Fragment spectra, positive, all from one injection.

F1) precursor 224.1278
dominant (above 30% of base peak): m/z 224.1278 [C12H18NO3+ precursor]
intermediate (10-30%): m/z 101.0597 [C5H9O2+] / 124.0756 [C7H10NO+]
minor (below 10%): m/z 55.0544 [C4H7+] / 59.0493 / 83.0490 [C5H7O+] / 106.0650 [C7H8N+] / 156.9974 / 199.0444 / 206.0806
ID: Ion formula C12H18NO3+; adduct and structure open. Retention 6.8 min.

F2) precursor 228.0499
dominant (above 30% of base peak): m/z 139.0389 [C7H7O3+ loss of C2H3NO3] / 154.0497 [C7H8NO3+ loss of C2H2O3] / 182.0447 [C8H8NO4+ loss of CH2O2] / 228.0503 [C9H10NO6+ precursor]
intermediate (10-30%): m/z 74.0237 [C2H4NO2+] / 84.0443 [C4H6NO+] / 114.0549 [C5H8NO2+] / 138.0549 [C7H8NO2+ loss of C2H2O4] / 156.0655 [C7H10NO3+ loss of C2O3] / 168.0289 [C7H6NO4+ loss of C2H4O2] / 182.1174 / 186.0395 [C7H8NO5+ loss of C2H2O] / 200.0552 [C8H10NO5+ loss of CO]
minor (below 10%): m/z 86.0964 / 96.0443 [C5H6NO+] / 110.0599 [C6H8NO+] / 111.0440 [C6H7O2+] / 126.0551 [C6H8NO2+]
ID: Ion formula C9H10NO6+; adduct and structure open. Retention 6.8 min.

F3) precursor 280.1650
dominant (above 30% of base peak): m/z 280.1650 [C14H22N3O3+ precursor]
intermediate (10-30%): m/z 101.0597 [C5H9O2+] / 163.0864 [C9H11N2O+] / 180.1131 [C9H14N3O+]
minor (below 10%): m/z 55.0545 [C4H7+] / 70.0654 [C4H8N+] / 83.0491 [C5H7O+] / 99.0441 / 137.0448 / 139.9232 / 157.0614 [C6H9N2O3+] / 206.0806 [C11H12NO3+ loss of C3H10N2] / 234.0765 / 262.0878 / 262.1123 / 262.1277 / 263.1374 / 273.7242
ID: Likely formula C14H21N3O3 ([M+H]+, ion C14H22N3O3+). Retention 6.8 min.

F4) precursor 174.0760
dominant (above 30% of base peak): m/z 128.0706 [C6H10NO2+ loss of CH2O2]
intermediate (10-30%): m/z 128.1068 / 174.0760 [C7H12NO4+ precursor]
minor (below 10%): m/z 55.0544 / 60.0810 / 70.0650 / 86.0600 / 87.0439 / 100.0757 / 101.0597 / 110.0969 / 114.0914 / 115.0752 [C6H11O2+ loss of CHNO2] / 130.0860 / 132.0806 / 156.0655 [C7H10NO3+ loss of H2O] / 156.1020 / 172.0435
ID: Ion formula C7H12NO4+; adduct and structure open. Retention 6.9 min.

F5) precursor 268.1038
dominant (above 30% of base peak): m/z 151.0584 / 152.0567 [C5H6N5O+]
intermediate (10-30%): m/z 150.0551 [C8H8NO2+] / 168.0657 [C8H10NO3+]
minor (below 10%): m/z 70.0652 [C4H8N+] / 72.0808 [C4H10N+] / 84.0808 [C5H10N+] / 100.0758 [C5H10NO+] / 104.0705 [C4H10NO2+] / 117.0544 [C5H9O3+] / 136.0618 [C5H6N5+] / 139.1228 / 165.0553 / 222.0887 / 222.1118 / 250.0692 / 250.1173 / 251.1403
ID: Likely formula C10H13N5O4 ([M+H]+, ion C10H14N5O4+). Retention 6.9 min.
Possible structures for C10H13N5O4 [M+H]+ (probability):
  2'-Deoxyguanosine, N=c1nc(O)c2ncn(C3CC(O)C(CO)O3)c2[nH]1: 44%
  Nc1nc(=O)c2ncn(C3OC(CO)CC3O)c2[nH]1: 6%
  none of these: 50%

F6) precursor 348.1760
dominant (above 30% of base peak): m/z 72.0807 [C4H10N+] / 201.1232 [C9H17N2O3+] / 215.1390 [C10H19N2O3+] / 229.1181 [C10H17N2O4+] / 231.0972 [C9H15N2O5+]
intermediate (10-30%): m/z 86.0963 [C5H12N+] / 102.0549 [C4H8NO2+] / 106.0498 [C3H8NO3+] / 197.1281 [C10H17N2O2+] / 213.0873 [C9H13N2O4+] / 243.1323 / 330.1637
minor (below 10%): m/z 84.0440 [C4H6NO+] / 120.0653 [C4H10NO3+] / 249.1064 / 262.1057 / 287.1140 / 312.1565 [C14H22N3O5+ loss of 2 H2O]
ID: Likely formula C14H25N3O7 ([M+H]+, ion C14H26N3O7+). Retention 6.9 min.

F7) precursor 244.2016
dominant (above 30% of base peak): m/z 100.0756 [C5H10NO+] / 244.2016 [C12H26N3O2+ precursor]
intermediate (10-30%): m/z 114.0913 [C6H12NO+] / 128.0706 [C6H10NO2+]
minor (below 10%): m/z 58.0652 / 72.0443 / 72.0806 / 82.0650 / 86.0598 / 116.0704 / 128.1069 [C7H14NO+] / 145.1337 / 171.1488 / 198.1243 / 226.0721 / 226.1229 / 226.1908 / 227.1750 [C12H23N2O2+ loss of NH3]
ID: Likely formula C12H25N3O2 ([M+H]+, ion C12H26N3O2+). Class: Carboxylic acids and derivatives. Retention 6.9 min.
Possible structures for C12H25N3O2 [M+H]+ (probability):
  CCC(=O)NCCCCNCCCNC(C)=O (in silico): 11%
  CCC(=O)NCCCNCCCCNC(C)=O (in silico): 5%
  none of these: 84%

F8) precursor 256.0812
dominant (above 30% of base peak): m/z 192.0654 [C10H10NO3+ loss of CH2O2 + H2O] / 238.0706 [C11H12NO5+ loss of H2O] / 256.0813 [C11H14NO6+ precursor]
intermediate (10-30%): m/z 146.0923 / 164.0704 [C9H10NO2+ loss of C2H4O4] / 182.0810 [C9H12NO3+ loss of C2H2O3] / 210.0756 [C10H12NO4+ loss of CH2O2]
minor (below 10%): m/z 87.0442 [C4H7O2+] / 97.0283 [C5H5O2+] / 111.0441 [C6H7O2+] / 126.0548 [C6H8NO2+] / 142.0500 [C6H8NO3+] / 157.1086 / 220.0605 [C11H10NO4+ loss of 2 H2O] / 226.0709 [C10H12NO5+ loss of CH2O] / 228.1817 / 238.1121 / 238.1178
ID: Ion formula C11H14NO6+; adduct and structure open. Class: Carboxylic acids and derivatives. Retention 6.9 min.

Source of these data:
Organism or sample type: Homo sapiens
Extract: wet
Material: stool
Method: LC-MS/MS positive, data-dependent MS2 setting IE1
Treatment: vegan diet
Project: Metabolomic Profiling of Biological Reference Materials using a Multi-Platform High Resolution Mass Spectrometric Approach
Keywords: Metabolomics, Biofluid
Accession: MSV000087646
